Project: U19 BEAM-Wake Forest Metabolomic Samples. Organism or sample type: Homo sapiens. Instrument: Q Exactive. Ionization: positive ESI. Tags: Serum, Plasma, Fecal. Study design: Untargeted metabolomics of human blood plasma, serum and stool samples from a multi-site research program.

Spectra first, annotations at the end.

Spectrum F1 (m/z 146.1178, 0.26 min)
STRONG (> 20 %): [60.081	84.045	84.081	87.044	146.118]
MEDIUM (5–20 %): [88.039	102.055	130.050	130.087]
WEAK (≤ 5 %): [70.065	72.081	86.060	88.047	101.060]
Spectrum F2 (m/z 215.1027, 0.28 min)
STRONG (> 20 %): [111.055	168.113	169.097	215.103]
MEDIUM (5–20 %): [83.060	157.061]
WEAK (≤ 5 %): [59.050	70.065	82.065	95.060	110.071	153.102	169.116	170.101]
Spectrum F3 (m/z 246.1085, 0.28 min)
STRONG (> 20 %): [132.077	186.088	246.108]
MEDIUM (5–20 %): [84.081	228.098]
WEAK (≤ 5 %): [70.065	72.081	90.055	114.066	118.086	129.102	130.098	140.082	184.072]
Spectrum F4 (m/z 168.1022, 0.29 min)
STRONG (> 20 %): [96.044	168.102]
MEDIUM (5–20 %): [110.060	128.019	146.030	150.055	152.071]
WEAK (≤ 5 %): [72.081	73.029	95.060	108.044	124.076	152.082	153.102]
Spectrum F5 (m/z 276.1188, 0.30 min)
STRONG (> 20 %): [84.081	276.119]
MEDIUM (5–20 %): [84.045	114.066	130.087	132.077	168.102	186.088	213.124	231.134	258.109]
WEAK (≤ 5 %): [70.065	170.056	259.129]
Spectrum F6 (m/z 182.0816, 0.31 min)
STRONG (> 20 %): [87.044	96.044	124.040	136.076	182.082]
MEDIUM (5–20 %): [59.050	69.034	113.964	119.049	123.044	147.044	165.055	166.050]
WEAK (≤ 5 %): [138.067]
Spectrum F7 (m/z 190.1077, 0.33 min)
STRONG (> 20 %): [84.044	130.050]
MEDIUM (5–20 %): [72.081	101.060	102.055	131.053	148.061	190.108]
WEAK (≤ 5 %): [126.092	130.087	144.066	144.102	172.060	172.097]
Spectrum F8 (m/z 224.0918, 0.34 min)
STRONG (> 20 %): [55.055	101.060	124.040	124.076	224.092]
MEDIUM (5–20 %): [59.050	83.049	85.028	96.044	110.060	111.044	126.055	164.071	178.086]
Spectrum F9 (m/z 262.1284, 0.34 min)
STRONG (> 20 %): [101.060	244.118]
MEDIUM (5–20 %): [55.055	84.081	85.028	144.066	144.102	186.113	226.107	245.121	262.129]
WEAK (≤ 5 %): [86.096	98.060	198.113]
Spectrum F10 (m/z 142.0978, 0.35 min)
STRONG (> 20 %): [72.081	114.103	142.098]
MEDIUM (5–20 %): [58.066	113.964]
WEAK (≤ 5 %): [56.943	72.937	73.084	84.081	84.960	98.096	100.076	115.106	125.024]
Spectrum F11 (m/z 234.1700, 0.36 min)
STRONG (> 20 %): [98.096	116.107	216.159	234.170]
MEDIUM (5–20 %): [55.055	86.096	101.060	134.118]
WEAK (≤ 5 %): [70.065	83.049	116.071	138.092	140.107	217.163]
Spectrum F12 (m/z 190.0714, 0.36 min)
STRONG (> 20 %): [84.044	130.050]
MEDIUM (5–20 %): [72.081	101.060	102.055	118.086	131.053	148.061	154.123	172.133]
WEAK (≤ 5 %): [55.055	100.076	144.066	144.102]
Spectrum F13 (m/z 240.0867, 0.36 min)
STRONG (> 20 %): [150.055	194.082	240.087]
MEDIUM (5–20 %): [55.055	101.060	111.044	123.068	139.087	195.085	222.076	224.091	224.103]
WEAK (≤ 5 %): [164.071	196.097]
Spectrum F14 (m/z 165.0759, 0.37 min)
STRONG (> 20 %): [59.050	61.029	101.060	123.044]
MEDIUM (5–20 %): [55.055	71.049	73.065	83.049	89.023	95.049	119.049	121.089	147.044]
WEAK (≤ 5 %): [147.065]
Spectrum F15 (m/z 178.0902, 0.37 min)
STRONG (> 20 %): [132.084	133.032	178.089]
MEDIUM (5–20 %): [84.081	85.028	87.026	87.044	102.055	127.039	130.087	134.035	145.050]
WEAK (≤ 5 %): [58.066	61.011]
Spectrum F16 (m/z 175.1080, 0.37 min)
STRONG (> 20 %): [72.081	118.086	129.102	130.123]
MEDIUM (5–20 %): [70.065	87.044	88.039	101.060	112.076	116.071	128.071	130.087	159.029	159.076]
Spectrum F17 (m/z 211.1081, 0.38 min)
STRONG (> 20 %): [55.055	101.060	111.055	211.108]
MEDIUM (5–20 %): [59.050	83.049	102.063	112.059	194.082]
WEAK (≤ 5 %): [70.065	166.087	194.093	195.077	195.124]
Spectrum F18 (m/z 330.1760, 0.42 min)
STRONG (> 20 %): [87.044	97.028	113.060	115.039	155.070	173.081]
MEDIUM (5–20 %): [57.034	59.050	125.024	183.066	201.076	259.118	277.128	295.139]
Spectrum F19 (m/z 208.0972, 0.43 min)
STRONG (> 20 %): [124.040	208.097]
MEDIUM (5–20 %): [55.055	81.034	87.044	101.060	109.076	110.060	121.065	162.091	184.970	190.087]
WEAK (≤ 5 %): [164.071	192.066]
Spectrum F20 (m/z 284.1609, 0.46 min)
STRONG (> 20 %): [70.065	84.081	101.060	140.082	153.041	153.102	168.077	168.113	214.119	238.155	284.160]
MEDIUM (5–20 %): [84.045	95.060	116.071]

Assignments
F1 (146.1178): The ion is C7H16NO2+.
Peaks: 60.081 C3H10N+ | 84.045 C4H6NO+ | 84.081 C5H10N+ | 86.060 C4H8NO+ | 87.044 C4H7O2+ | 88.039 C3H6NO2+ | 102.055 C4H8NO2+ | 130.087 C6H12NO2+ | 146.118 C7H16NO2+ (precursor)
F2 (215.1027): C9H15N2O4+; most likely C9H14N2O4 as [M+H]+. No structure assigned.
Peaks: 59.050 C3H7O+ | 70.065 C4H8N+ | 82.065 C5H8N+ | 83.060 C4H7N2+ | 95.060 C5H7N2+ | 111.055 C5H7N2O+ | 153.102 C8H13N2O+ | 157.061 C6H9N2O3+ | 169.097 C8H13N2O2+ | 215.103 C9H15N2O4+ (precursor)
F3 (246.1085): The ion is C9H16N3O5+.
Peaks: 70.065 C4H8N+ | 72.081 C4H10N+ | 84.081 C5H10N+ | 90.055 C3H8NO2+ | 114.066 C4H8N3O+ | 118.086 C5H12NO2+ | 129.102 C6H13N2O+ | 130.098 C5H12N3O+ | 132.077 C4H10N3O2+ | 140.082 C6H10N3O+ | 184.072 C7H10N3O3+ | 186.088 C7H12N3O3+ | 228.098 C9H14N3O4+ | 246.108 C9H16N3O5+ (precursor)
F4 (168.1022): The ion is C9H14NO2+.
Peaks: 72.081 C4H10N+ | 73.029 C3H5O2+ | 96.044 C5H6NO+ | 108.044 C6H6NO+ | 110.060 C6H8NO+ | 124.076 C7H10NO+ | 152.071 C8H10NO2+ | 168.102 C9H14NO2+ (precursor)
F5 (276.1188): Tentative composition C10H18N3O6+. Likely class: Carboxylic acids and derivatives.
Peaks: 70.065 C4H8N+ | 84.045 C4H6NO+ | 84.081 C5H10N+ | 114.066 C4H8N3O+ | 130.087 C6H12NO2+ | 132.077 C4H10N3O2+ | 168.102 C9H14NO2+ | 170.056 C6H8N3O3+ | 186.088 C7H12N3O3+ | 258.109 C10H16N3O5+ | 276.119 C10H18N3O6+ (precursor)
F6 (182.0816): The ion is C9H12NO3+.
Peaks: 59.050 C3H7O+ | 69.034 C4H5O+ | 87.044 C4H7O2+ | 96.044 C5H6NO+ | 119.049 C8H7O+ | 123.044 C7H7O2+ | 124.040 C6H6NO2+ | 136.076 C8H10NO+ | 147.044 C9H7O2+ | 165.055 C9H9O3+ | 166.050 C8H8NO3+ | 182.082 C9H12NO3+ (precursor)
F7 (190.1077): The ion is C8H16NO4+. Likely class: Carboxylic acids and derivatives.
Peaks: 72.081 C4H10N+ | 84.044 C4H6NO+ | 101.060 C5H9O2+ | 102.055 C4H8NO2+ | 126.092 C7H12NO+ | 130.050 C5H8NO3+ | 144.102 C7H14NO2+ | 148.061 C5H10NO4+ | 190.108 C8H16NO4+ (precursor)
F8 (224.0918): The ion is C11H14NO4+.
Peaks: 55.055 C4H7+ | 59.050 C3H7O+ | 83.049 C5H7O+ | 85.028 C4H5O2+ | 96.044 C5H6NO+ | 101.060 C5H9O2+ | 110.060 C6H8NO+ | 111.044 C6H7O2+ | 124.040 C6H6NO2+ | 124.076 C7H10NO+ | 126.055 C6H8NO2+ | 164.071 C9H10NO2+ | 178.086 C10H12NO2+ | 224.092 C11H14NO4+ (precursor)
F9 (262.1284): The ion is C11H20NO6+.
Peaks: 55.055 C4H7+ | 84.081 C5H10N+ | 85.028 C4H5O2+ | 86.096 C5H12N+ | 98.060 C5H8NO+ | 101.060 C5H9O2+ | 144.066 C6H10NO3+ | 144.102 C7H14NO2+ | 186.113 C9H16NO3+ | 198.113 C10H16NO3+ | 226.107 C11H16NO4+ | 244.118 C11H18NO5+ | 262.129 C11H20NO6+ (precursor)
F10 (142.0978): The ion is C6H12N3O+.
Structure candidates for C6H11N3O [M+H]+, most likely first: 0.31 2-imino-1,5,5-trimethylimidazolidin-4-one, CN1C(=N)NC(=O)C1(C)C | 0.69 other
Peaks: 58.066 C3H8N+ | 72.081 C4H10N+ | 114.103 C5H12N3+ | 142.098 C6H12N3O+ (precursor)
F11 (234.1700): C11H24NO4+; most likely C11H23NO4 as [M+H]+. No structure assigned.
Structure candidates for C11H23NO4 [M+H]+, most likely first: 0.11 CC(O)CN(CCCCC(=O)O)CC(C)O (in silico) | 0.89 other
Peaks: 55.055 C4H7+ | 70.065 C4H8N+ | 83.049 C5H7O+ | 86.096 C5H12N+ | 98.096 C6H12N+ | 101.060 C5H9O2+ | 116.071 C5H10NO2+ | 116.107 C6H14NO+ | 134.118 C6H16NO2+ | 138.092 C8H12NO+ | 140.107 C8H14NO+ | 216.159 C11H22NO3+ | 234.170 C11H24NO4+ (precursor)
F12 (190.0714): Neutral formula C7H11NO5 ([M+H]+); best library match N-acetyl-dl-glutamic acid, SMILES CC(O)=NC(CCC(=O)O)C(=O)O. Compound class: Organic acids and derivatives / Carboxylic acids and derivatives.
Peaks: 72.081 C4H10N+ | 84.044 C4H6NO+ | 101.060 C5H9O2+ | 102.055 C4H8NO2+ | 118.086 C5H12NO2+ | 130.050 C5H8NO3+ | 144.066 C6H10NO3+ | 148.061 C5H10NO4+
F13 (240.0867): The ion is C11H14NO5+.
Peaks: 55.055 C4H7+ | 101.060 C5H9O2+ | 111.044 C6H7O2+ | 123.068 C7H9NO+• | 150.055 C8H8NO2+ | 164.071 C9H10NO2+ | 194.082 C10H12NO3+ | 196.097 C10H14NO3+ | 222.076 C11H12NO4+ | 240.087 C11H14NO5+ (precursor)
F14 (165.0759): The ion is C6H13O5+.
Peaks: 55.055 C4H7+ | 59.050 C3H7O+ | 61.029 C2H5O2+ | 71.049 C4H7O+ | 73.065 C4H9O+ | 83.049 C5H7O+ | 89.023 C3H5O3+ | 101.060 C5H9O2+ | 147.065 C6H11O4+
F15 (178.0902): C7H16NO2S+; most likely C7H15NO2S as [M+H]+. No structure assigned. Likely class: Carboxylic acids and derivatives.
Structure candidates for C7H15NO2S [M+H]+, most likely first: 0.35 2-(dimethylamino)-4-methylsulfanylbutanoic acid, CSCCC(C(=O)O)N(C)C | 0.06 2-(ethylamino)-4-methylsulfanylbutanoic acid, CCNC(CCSC)C(=O)O | 0.59 other
Peaks: 58.066 C3H8N+ | 61.011 C2H5S+ | 84.081 C5H10N+ | 85.028 C4H5O2+ | 87.026 C4H7S+ | 87.044 C4H7O2+ | 102.055 C4H8NO2+ | 130.087 C6H12NO2+ | 132.084 C6H14NS+ | 133.032 C5H9O2S+ | 178.089 C7H16NO2S+ (precursor)
F16 (175.1080): C7H14N2O3, [M+H]+: Gly-Val or an isomer (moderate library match). CC(C)C(NC(=O)CN)C(=O)O. (Carboxylic acids and derivatives).
Peaks: 70.065 C4H8N+ | 72.081 C4H10N+ | 87.044 C4H7O2+ | 116.071 C5H10NO2+ | 118.086 C5H12NO2+ | 128.071 C6H10NO2+ | 129.102 C6H13N2O+ | 130.087 C6H12NO2+ | 159.076 C6H11N2O3+
F17 (211.1081): The ion is C10H15N2O3+.
Peaks: 55.055 C4H7+ | 59.050 C3H7O+ | 70.065 C4H8N+ | 83.049 C5H7O+ | 101.060 C5H9O2+ | 111.055 C5H7N2O+ | 194.082 C10H12NO3+ | 195.077 C9H11N2O3+ | 211.108 C10H15N2O3+ (precursor)
F18 (330.1760): C12H28NO9+; most likely C12H24O9 as [M+NH4]+. No structure assigned.
Peaks: 57.034 C3H5O+ | 59.050 C3H7O+ | 87.044 C4H7O2+ | 97.028 C5H5O2+ | 113.060 C6H9O2+ | 115.039 C5H7O3+ | 125.024 C6H5O3+ | 155.070 C8H11O3+ | 173.081 C8H13O4+ | 183.066 C9H11O4+ | 201.076 C9H13O5+ | 259.118 C12H19O6+ | 277.128 C12H21O7+ | 295.139 C12H23O8+
F19 (208.0972): The ion is C11H14NO3+.
Peaks: 55.055 C4H7+ | 81.034 C5H5O+ | 87.044 C4H7O2+ | 101.060 C5H9O2+ | 110.060 C6H8NO+ | 121.065 C8H9O+ | 124.040 C6H6NO2+ | 162.091 C10H12NO+ | 164.071 C9H10NO2+ | 190.087 C11H12NO2+ | 192.066 C10H10NO3+ | 208.097 C11H14NO3+ (precursor)
F20 (284.1609): Tentative composition C13H22N3O4+.
Peaks: 70.065 C4H8N+ | 84.045 C4H6NO+ | 84.081 C5H10N+ | 95.060 C5H7N2+ | 101.060 C5H9O2+ | 116.071 C5H10NO2+ | 140.082 C6H10N3O+ | 153.102 C8H13N2O+ | 168.077 C7H10N3O2+ | 168.113 C8H14N3O+ | 214.119 C9H16N3O3+ | 238.155 C12H20N3O2+ | 284.160 C13H22N3O4+ (precursor)
